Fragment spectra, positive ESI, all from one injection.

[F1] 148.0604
**>10%** 84.0450 [C4H6NO+ loss of CH2O2 + H2O] 102.0554 [C4H8NO2+ loss of CH2O2] 130.0500 [C5H8NO3+ loss of H2O] 130.9665
**<10%** 107.9508 148.0604 [C5H10NO4+ precursor] 85.0483 89.9404
Annotation: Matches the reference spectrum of glutamic acid. Formula C5H9NO4, ion [M+H]+, structure NC(CCC(=O)O)C(=O)O. (Organic acids and derivatives / Carboxylic acids and derivatives). It comes off at 0.8 min.

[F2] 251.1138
**>10%** 137.0459 [C5H5N4O+ loss of C6H10O2] 251.1138 [C11H15N4O3+ precursor] 166.0862 [C9H12NO2+ loss of C2H3N3O] 97.0653 [C6H9O+ loss of C5H6N4O2] 120.0809 [C8H10N+ loss of C3H5N3O3] 60.0452 [C2H6NO+ loss of C9H9N3O2]
**<10%** 69.0706 [C5H9+ loss of C6H6N4O3] 233.1032 [C11H13N4O2+ loss of H2O] 229.9276 73.0654 [C4H9O+ loss of C7H6N4O2] 207.1129
Annotation: Likely formula C11H14N4O3 ([M+H]+, ion C11H15N4O3+). It comes off at 0.8 min.
Candidates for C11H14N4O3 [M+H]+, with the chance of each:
- O=C(O)CCCCCn1cnc2c(=O)[nH]cnc21 (in silico) (0.16)
- Aristeromycin M, CC1CC(n2cnc3c(=O)[nH]cnc32)C(O)C1O (0.09)
- other (0.75)

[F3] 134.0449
**>10%** 74.0243 [C2H4NO2+ loss of C2H4O2] 88.0398 [C3H6NO2+ loss of CH2O2] 88.0220 116.0346 [C4H6NO3+ loss of H2O] 106.9924
**<10%** 125.0027 134.0449 [C4H8NO4+ precursor] 55.9352 97.0080 90.9482 73.0653
Annotation: [M+H]+ of C4H7NO4: Aspartic acid, NC(CC(=O)O)C(=O)O. Likely class: Carboxylic acids and derivatives. It comes off at 1.0 min.
Candidates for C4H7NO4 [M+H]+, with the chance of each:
- Aspartic acid, NC(CC(=O)O)C(=O)O (0.95)
- other (0.05)

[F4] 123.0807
**>10%** 123.0806 [C8H11O+ precursor] 79.0185 [C5H3O+ loss of C3H8] 88.0237 95.0861 [C7H11+ loss of CO] 100.0248 79.0548 [C6H7+ loss of C2H4O] 56.9656 81.0705 [C6H9+ loss of C2H2O] 95.0496 [C6H7O+ loss of C2H4] 67.0550 [C5H7+ loss of C3H4O] 55.9352 96.0449 70.0132 80.0501
**<10%** 97.0080 105.0700 [C8H9+ loss of H2O] 106.0082 95.0610
Annotation: Likely formula C8H10O ([M+H]+, ion C8H11O+). It comes off at 1.1 min.

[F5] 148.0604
**>10%** 84.0449 [C4H6NO+ loss of CH2O2 + H2O] 130.9665 102.0553 [C4H8NO2+ loss of CH2O2] 130.0499 [C5H8NO3+ loss of H2O] 107.9508 125.9611 89.9404
**<10%** 97.0081 148.0605 [C5H10NO4+ precursor] 130.0081 85.0483 88.9530
Annotation: [M+H]+ of C5H9NO4: glutamic acid, NC(CCC(=O)O)C(=O)O. Likely class: Carboxylic acids and derivatives. It comes off at 1.3 min.
Candidates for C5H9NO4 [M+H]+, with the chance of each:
- glutamic acid, NC(CCC(=O)O)C(=O)O (0.94)
- other (0.06)

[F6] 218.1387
**>10%** 183.1016 [C10H15O3+ loss of H2O + NH3] 99.0445 [C5H7O2+ loss of C5H13NO2] 165.0910 [C10H13O2+ loss of 2 H2O + NH3] 172.9523 155.1066 [C9H15O2+ loss of CH5NO2] 184.1048
**<10%** 154.9418 137.0961 [C9H13O+ loss of CH7NO3] 123.0806 [C8H11O+ loss of C2H9NO3] 127.0756 [C7H11O2+ loss of C3H9NO2] 190.9628 176.9719 141.0910 [C8H13O2+ loss of C2H7NO2] 125.0599 [C7H9O2+ loss of C3H11NO2]
Annotation: Likely formula C10H16O4 ([M+NH4]+, ion C10H20NO4+). It comes off at 1.6 min.
Candidates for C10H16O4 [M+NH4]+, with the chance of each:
- 6,9-dioxo-decanoic acid, CC(=O)CCC(=O)CCCCC(=O)O (0.17)
- other (0.83)

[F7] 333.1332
**>10%** 167.0702 [C9H11O3+ loss of C9H10O3] 137.0597 [C8H9O2+ loss of C10H12O4] 168.0734 138.0633
**<10%** 298.1764
Annotation: Ion formula C18H21O6+; adduct and structure open. It comes off at 2.0 min.

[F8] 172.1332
**>10%** 109.1015 [C8H13+ loss of CH5NO2] 130.9666 148.9770 100.1125 67.0549 [C5H7+ loss of C4H11NO2] 142.1464 107.9508 89.9404 128.1436 149.9404 155.1067 [C9H15O2+ loss of NH3] 125.9611 150.0143 131.9299 113.0600 [C6H9O2+ loss of C3H9N]
**<10%** 113.1076 110.1048 122.0192
Annotation: Ion formula C9H18NO2+; adduct and structure open. It comes off at 2.1 min.

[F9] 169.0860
**>10%** 141.0910 [C8H13O2+ loss of CO] 109.0651 [C7H9O+ loss of C2H4O2] 123.0806 [C8H11O+ loss of CH2O2] 125.1075 95.0860 [C7H11+ loss of C2H2O3] 81.0705 [C6H9+ loss of C3H4O3] 128.0194 100.1126 146.0299 111.0444 [C6H7O2+ loss of C3H6O] 124.1123 169.0859 [C9H13O3+ precursor] 88.9531 140.1309 142.0944 146.9816 125.0963 [C8H13O+ loss of CO2] 142.1465
Annotation: Likely formula C9H12O3 ([M+H]+, ion C9H13O3+). It comes off at 2.2 min.

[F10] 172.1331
**>10%** 109.1015 [C8H13+ loss of CH5NO2] 67.0549 [C5H7+ loss of C4H11NO2] 155.1067 [C9H15O2+ loss of NH3] 100.1125 148.9770 130.9666
**<10%** 110.1048 119.0858 [C9H11+ loss of 2 H2O + NH3] 95.0860 [C7H11+ loss of C2H7NO2] 137.0962 [C9H13O+ loss of H2O + NH3] 83.0861 [C6H11+ loss of C3H7NO2] 142.1465 81.0705 [C6H9+ loss of C3H9NO2] 111.0808 [C7H11O+ loss of C2H7NO] 107.9508
Annotation: Likely formula C9H14O2 ([M+NH4]+, ion C9H18NO2+). It comes off at 2.3 min.

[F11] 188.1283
**>10%** 170.1176 [C9H16NO2+ loss of H2O] 125.0963 [C8H13O+ loss of CH5NO2] 86.0606 [C4H8NO+ loss of C5H10O2] 107.0859 [C8H11+ loss of CH7NO3] 135.0806 [C9H11O+ loss of 2 H2O + NH3] 153.0911 [C9H13O2+ loss of H2O + NH3] 97.1017 [C7H13+ loss of C2H5NO3] 83.0861 [C6H11+ loss of C3H7NO3] 93.0704 [C7H9+ loss of C2H9NO3] 111.0808 [C7H11O+ loss of C2H7NO2] 142.1226 [C8H16NO+ loss of CH2O2] 152.1071 [C9H14NO+ loss of 2 H2O] 79.0549 [C6H7+ loss of C3H11NO3] 87.0447 [C4H7O2+ loss of C5H11NO] 171.1014 [C9H15O3+ loss of NH3] 124.1123 [C8H14N+ loss of CH2O2 + H2O] 166.9878
**<10%** 55.0551 [C4H7+ loss of C5H11NO3]
Annotation: Likely formula C9H17NO3 ([M+H]+, ion C9H18NO3+). Likely class: Fatty Acyls. It comes off at 2.3 min.
Candidates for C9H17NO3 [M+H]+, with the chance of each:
- 9-amino-9-oxononanoic acid, NC(=O)CCCCCCCC(=O)O (0.52)
- 8-amino-7-oxononanoic acid, CC(N)C(=O)CCCCCC(=O)O (0.07)
- 8-amino-2-methyl-8-oxooctanoic acid, CC(CCCCCC(N)=O)C(=O)O (0.05)
- other (0.36)

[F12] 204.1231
**>10%** 123.0806 [C8H11O+ loss of CH7NO3] 187.0965 [C9H15O4+ loss of NH3] 141.0910 [C8H13O2+ loss of CH5NO2] 169.0859 [C9H13O3+ loss of H2O + NH3] 151.0753 [C9H11O2+ loss of 2 H2O + NH3] 95.0860 [C7H11+ loss of C2H7NO4] 81.0705 [C6H9+ loss of C3H9NO4] 79.0548 [C6H7+ loss of C3H11NO4]
**<10%** 124.0839 188.0998 105.0702 [C8H9+ loss of CH9NO4] 170.0892 152.0787
Annotation: Ion formula C9H18NO4+; adduct and structure open. It comes off at 2.4 min.

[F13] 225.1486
**>10%** 149.0961 [C10H13O+ loss of C3H8O2] 123.0807 [C8H11O+ loss of C5H10O2] 121.1014 [C9H13+ loss of C4H8O3] 99.0446 [C5H7O2+ loss of C8H14O] 207.1380 [C13H19O2+ loss of H2O] 119.0857 [C9H11+ loss of C4H10O3] 139.0753 [C8H11O2+ loss of C5H10O] 161.1324 [C12H17+ loss of CH2O2 + H2O] 109.0650 [C7H9O+ loss of C6H12O2] 107.0860 [C8H11+ loss of C5H10O3] 143.1065 [C8H15O2+ loss of C5H6O] 167.1063 [C10H15O2+ loss of C3H6O] 125.0963 [C8H13O+ loss of C5H8O2] 111.0807 [C7H11O+ loss of C6H10O2] 97.1017 [C7H13+ loss of C6H8O3] 93.0704 [C7H9+ loss of C6H12O3] 95.0496 [C6H7O+ loss of C7H14O2] 105.0703 [C8H9+ loss of C5H12O3]
Annotation: Ion formula C13H21O3+; adduct and structure open. It comes off at 2.5 min.

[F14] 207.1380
**>10%** 149.0961 [C10H13O+ loss of C3H6O] 119.0857 [C9H11+ loss of C4H8O2] 151.1118 [C10H15O+ loss of C3H4O] 133.1013 [C10H13+ loss of C3H6O2] 84.9603 71.0498 [C4H7O+ loss of C9H12O] 207.1380 [C13H19O2+ precursor] 131.0856 [C10H11+ loss of C3H8O2] 105.0703 [C8H9+ loss of C5H10O2] 123.0806 [C8H11O+ loss of C5H8O] 107.0858 [C8H11+ loss of C5H8O2] 99.0809 [C6H11O+ loss of C7H8O] 173.1326 121.1014 [C9H13+ loss of C4H6O2] 93.0703 [C7H9+ loss of C6H10O2] 191.1431 99.0444 [C5H7O2+ loss of C8H12] 143.9966
Annotation: Ion formula C13H19O2+; adduct and structure open. It comes off at 2.5 min.

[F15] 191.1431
**>10%** 133.1012 [C10H13+ loss of C3H6O] 128.0194 105.0702 [C8H9+ loss of C5H10O] 173.1326 [C13H17+ loss of H2O] 131.0858 [C10H11+ loss of C3H8O] 147.1169 [C11H15+ loss of C2H4O] 119.0858 [C9H11+ loss of C4H8O] 105.9633 107.9601 107.0859 [C8H11+ loss of C5H8O] 145.1012 [C11H13+ loss of C2H6O] 135.0805 [C9H11O+ loss of C4H8] 191.1431 [C13H19O+ precursor] 134.1046 149.0600 93.0704 [C7H9+ loss of C6H10O] 149.9528
**<10%** 133.0647 [C9H9O+ loss of C4H10]
Annotation: Ion formula C13H19O+; adduct and structure open. It comes off at 2.5 min.

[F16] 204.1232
**>10%** 86.0970 [C5H12N+ loss of C4H6O4] 158.1176 [C8H16NO2+ loss of CH2O2] 169.1223 143.1070 [C8H15O2+ loss of CH3NO2] 128.9508 176.9718
**<10%** 132.1020 [C6H14NO2+ loss of C3H4O2] 169.0858 [C9H13O3+ loss of H2O + NH3] 109.0652 [C7H9O+ loss of C2H9NO3] 81.0705 [C6H9+ loss of C3H9NO4] 123.1169 60.0452 [C2H6NO+ loss of C7H12O3] 121.1014 107.0859 [C8H11+ loss of CH7NO4] 146.9616 151.1117 159.1212 163.9402
Annotation: Ion formula C9H18NO4+; adduct and structure open. Likely class: Carboxylic acids and derivatives. It comes off at 2.6 min.

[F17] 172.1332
**>10%** 109.1015 [C8H13+ loss of CH5NO2] 67.0549 [C5H7+ loss of C4H11NO2] 155.1066 [C9H15O2+ loss of NH3] 110.1048 100.1125
**<10%** 119.0857 [C9H11+ loss of 2 H2O + NH3] 95.0860 [C7H11+ loss of C2H7NO2] 137.0961 [C9H13O+ loss of H2O + NH3] 83.0861 [C6H11+ loss of C3H7NO2] 142.1465 111.0807 [C7H11O+ loss of C2H7NO] 81.0704 [C6H9+ loss of C3H9NO2] 148.9771 59.0499 [C3H7O+ loss of C6H11NO] 130.9665
Annotation: Likely formula C9H14O2 ([M+NH4]+, ion C9H18NO2+). It comes off at 2.7 min.

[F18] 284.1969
**>10%** 284.1967 [C14H26N3O3+ precursor] 70.0658 [C4H8N+] 267.1704 [C14H23N2O3+ loss of NH3] 112.0872 [C5H10N3+ loss of C9H16O3] 217.0747
**<10%** 172.1333 [C9H18NO2+ loss of C5H8N2O] 91.8882 109.0651 [C7H9O+ loss of C7H17N3O2] 95.0497 [C6H7O+ loss of C8H19N3O2] 95.0860 [C7H11+ loss of C7H15N3O3] 266.1865 [C14H24N3O2+ loss of H2O] 107.0859 [C8H11+ loss of C6H15N3O3] 125.0963 [C8H13O+ loss of C6H13N3O2] 99.0445 [C5H7O2+ loss of C9H19N3O] 249.1482 163.1118 [C11H15O+ loss of C3H11N3O2] 183.1016 [C10H15O3+ loss of C4H11N3] 97.0652 [C6H9O+ loss of C8H17N3O2]
Annotation: Ion formula probably C14H26N3O3+. It comes off at 2.7 min.

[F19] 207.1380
**>10%** 149.0961 [C10H13O+ loss of C3H6O] 84.9602 73.0654 [C4H9O+ loss of C9H10O] 123.0806 [C8H11O+ loss of C5H8O] 143.9968 207.1380 [C13H19O2+ precursor] 151.1120 [C10H15O+ loss of C3H4O] 131.0856 [C10H11+ loss of C3H8O2] 121.1014 [C9H13+ loss of C4H6O2] 125.9865
**<10%** 99.0808 [C6H11O+ loss of C7H8O] 165.1271 [C11H17O+ loss of C2H2O] 133.1012 [C10H13+ loss of C3H6O2] 107.0859 [C8H11+ loss of C5H8O2] 150.0996 109.0652 [C7H9O+ loss of C6H10O] 147.1168 [C11H15+ loss of C2H4O2] 71.0498 [C4H7O+ loss of C9H12O]
Annotation: Ion formula C13H19O2+; adduct and structure open. Possibly formed in the source. It comes off at 2.7 min.

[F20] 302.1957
**>10%** 127.0755 [C7H11O2+ loss of C8H17NO3] 188.0919 [C8H14NO4+ loss of C7H14O] 142.0863 137.0598 [C8H9O2+ loss of C7H19NO3] 99.0445 [C5H7O2+] 267.1589 [C15H23O4+ loss of H2O + NH3] 83.0497 [C5H7O+] 249.1486 [C15H21O3+ loss of 2 H2O + NH3] 231.1382 [C15H19O2+ loss of H9NO3] 167.1066 [C10H15O2+ loss of C5H13NO3] 132.0291 97.0653 [C6H9O+] 109.0651 [C7H9O+ loss of C8H19NO4] 160.0969 [C7H14NO3+ loss of C8H14O2] 256.1907 [C14H26NO3+ loss of CH2O2] 74.0971 163.1118 [C11H15O+ loss of C4H13NO4] 181.1221 [C11H17O2+ loss of C4H11NO3]
Annotation: Ion formula C15H28NO5+; adduct and structure open. It comes off at 2.8 min.

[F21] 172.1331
**>10%** 109.1015 [C8H13+ loss of CH5NO2] 100.1125 67.0549 [C5H7+ loss of C4H11NO2] 142.1465 148.9770 155.1066 [C9H15O2+ loss of NH3] 130.9666 113.1076 128.1435
**<10%** 119.0858 [C9H11+ loss of 2 H2O + NH3] 110.1048 95.0860 [C7H11+ loss of C2H7NO2] 72.0814 86.0969 107.9507 143.1496 150.0141 81.0705 [C6H9+ loss of C3H9NO2]
Annotation: Ion formula C9H18NO2+; adduct and structure open. It comes off at 2.9 min.

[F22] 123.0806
**>10%** 79.0185 [C5H3O+ loss of C3H8] 88.0237 123.0806 [C8H11O+ precursor] 56.9656 70.0133 100.0248 81.0705 [C6H9+ loss of C2H2O]
**<10%** 95.0860 [C7H11+ loss of CO] 84.0450
Annotation: Likely formula C8H10O ([M+H]+, ion C8H11O+). It comes off at 2.9 min.

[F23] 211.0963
**>10%** 57.0343 [C3H5O+ loss of C8H10O3] 167.0703 [C9H11O3+ loss of C2H4O] 107.0858 [C8H11+ loss of C3H4O4] 211.0965 [C11H15O4+ precursor] 99.0446 [C5H7O2+ loss of C6H8O2] 149.0598 [C9H9O2+ loss of C2H6O2] 153.0909 [C9H13O2+ loss of C2H2O2] 88.0762 193.1227 93.0704 [C7H9+ loss of C4H6O4] 141.1387 133.1014 [C10H13+ loss of CH2O4] 151.1115 95.0496 [C6H7O+ loss of C5H8O3] 137.0963 [C9H13O+ loss of C2H2O3] 95.0861 [C7H11+ loss of C4H4O4]
**<10%** 121.1015 [C9H13+ loss of C2H2O4] 194.1158
Annotation: Ion formula C11H15O4+; adduct and structure open. It comes off at 2.9 min.

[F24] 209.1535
**>10%** 133.1013 [C10H13+ loss of C3H8O2] 137.0961 [C9H13O+ loss of C4H8O] 99.0445 [C5H7O2+ loss of C8H14] 107.0859 [C8H11+ loss of C5H10O2] 151.1116 [C10H15O+ loss of C3H6O] 123.0807 [C8H11O+ loss of C5H10O] 135.0807 [C9H11O+ loss of C4H10O] 167.0703 121.1014 [C9H13+ loss of C4H8O2] 81.0705 [C6H9+ loss of C7H12O2] 153.0910 [C9H13O2+ loss of C4H8] 93.0704 [C7H9+ loss of C6H12O2] 149.0597 149.0963 [C10H13O+ loss of C3H8O] 149.1325 [C11H17+ loss of C2H4O2] 147.1170 [C11H15+ loss of C2H6O2] 109.0652 [C7H9O+ loss of C6H12O] 131.0857 [C10H11+ loss of C3H10O2]
Annotation: Ion formula C13H21O2+; adduct and structure open. It comes off at 3.0 min.

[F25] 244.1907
**>10%** 143.1067 [C8H15O2+ loss of C5H11NO] 125.0962 [C8H13O+ loss of C5H13NO2] 191.1430 [C13H19O+ loss of 2 H2O + NH3] 209.1537 [C13H21O2+ loss of H2O + NH3] 133.1012 [C10H13+ loss of C3H13NO3] 107.0859 [C8H11+ loss of C5H15NO3] 173.1324 [C13H17+ loss of H9NO3] 144.1101 151.1119 [C10H15O+ loss of C3H11NO2]
**<10%** 71.0498 [C4H7O+ loss of C9H19NO2] 169.0859 119.0857 [C9H11+ loss of C4H15NO3] 97.1015 [C7H13+ loss of C6H13NO3] 85.0653 [C5H9O+ loss of C8H17NO2] 123.0805 [C8H11O+ loss of C5H15NO2]
Annotation: Likely formula C13H22O3 ([M+NH4]+, ion C13H26NO3+). It comes off at 3.3 min.

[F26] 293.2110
**>10%** 107.0859 [C8H11+ loss of C10H18O3] 123.0806 [C8H11O+ loss of C10H18O2] 193.1588 [C13H21O+ loss of C5H8O2] 105.0703 [C8H9+ loss of C10H20O3] 127.1119 [C8H15O+ loss of C10H14O2] 175.1484 [C13H19+ loss of C5H10O3] 95.0860 [C7H11+ loss of C11H18O3] 119.0857 [C9H11+ loss of C9H18O3] 133.1013 [C10H13+ loss of C8H16O3] 125.0964 [C8H13O+ loss of C10H16O2] 165.1273 [C11H17O+ loss of C7H12O2] 99.0808 [C6H11O+ loss of C12H18O2] 93.0704 [C7H9+] 81.0705 [C6H9+] 90.9771 155.1069 [C9H15O2+ loss of C9H14O] 121.1013 [C9H13+ loss of C9H16O3] 189.1275 [C13H17O+ loss of C5H12O2]
Annotation: Ion formula C18H29O3+; adduct and structure open. It comes off at 3.5 min.

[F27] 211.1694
**>10%** 135.1169 [C10H15+ loss of C3H8O2] 99.0446 [C5H7O2+ loss of C8H16] 149.0598 175.1482 [C13H19+ loss of 2 H2O] 133.1013 [C10H13+ loss of C3H10O2] 105.0339 93.0704 [C7H9+ loss of C6H14O2] 81.0705 [C6H9+ loss of C7H14O2] 107.0860 [C8H11+ loss of C5H12O2] 149.1326 [C11H17+ loss of C2H6O2] 95.0861 [C7H11+ loss of C6H12O2] 119.0858 71.0498 [C4H7O+ loss of C9H16O] 67.0550 [C5H7+ loss of C8H16O2] 141.0911 [C8H13O2+ loss of C5H10] 83.0861 [C6H11+ loss of C7H12O2] 136.1202 69.0706 [C5H9+ loss of C8H14O2]
Annotation: Likely formula C13H22O2 ([M+H]+, ion C13H23O2+). It comes off at 3.7 min.

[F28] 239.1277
**>10%** 105.0339 [C7H5O+ loss of C6H14O3] 163.0753 [C10H11O2+ loss of C3H8O2] 59.0499 [C3H7O+ loss of C10H12O3] 164.0787
**<10%** 106.0372
Annotation: Likely formula C13H18O4 ([M+H]+, ion C13H19O4+). It comes off at 3.9 min.
Candidates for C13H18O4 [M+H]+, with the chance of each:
- 2-[2-(2-methoxyethoxy)ethoxy]-1-phenylethanone, COCCOCCOCC(=O)c1ccccc1 (0.14)
- 1-(2-hydroxypropoxy)propan-2-yl benzoate, CC(O)COCC(C)OC(=O)c1ccccc1 (0.09)
- other (0.77)

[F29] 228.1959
**>10%** 95.0860 [C7H11+ loss of C6H15NO2] 175.1482 [C13H19+ loss of 2 H2O + NH3] 109.1015 [C8H13+ loss of C5H13NO2] 83.0861 [C6H11+ loss of C7H15NO2] 81.0705 [C6H9+ loss of C7H17NO2] 67.0549 [C5H7+ loss of C8H19NO2] 97.1016 [C7H13+ loss of C6H13NO2] 193.1586 [C13H21O+ loss of H2O + NH3] 133.1013 [C10H13+ loss of C3H13NO2] 69.0706 [C5H9+ loss of C8H17NO2] 111.0808 [C7H11O+ loss of C6H15NO] 119.0858 [C9H11+ loss of C4H15NO2] 93.0702 [C7H9+ loss of C6H17NO2] 176.1514 96.0894 147.1170 [C11H15+ loss of C2H11NO2] 55.0551 [C4H7+ loss of C9H19NO2] 228.1957 [C13H26NO2+ precursor]
Annotation: Ion formula C13H26NO2+; adduct and structure open. Likely class: Fatty Acyls. It comes off at 4.0 min.

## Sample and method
Organism or sample type: Homo sapiens
Instrument: Q Exactive
Study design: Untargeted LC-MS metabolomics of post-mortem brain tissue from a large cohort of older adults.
Material: brain tissue
Study: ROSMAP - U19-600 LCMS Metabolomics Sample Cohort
Tags: brain
Accession: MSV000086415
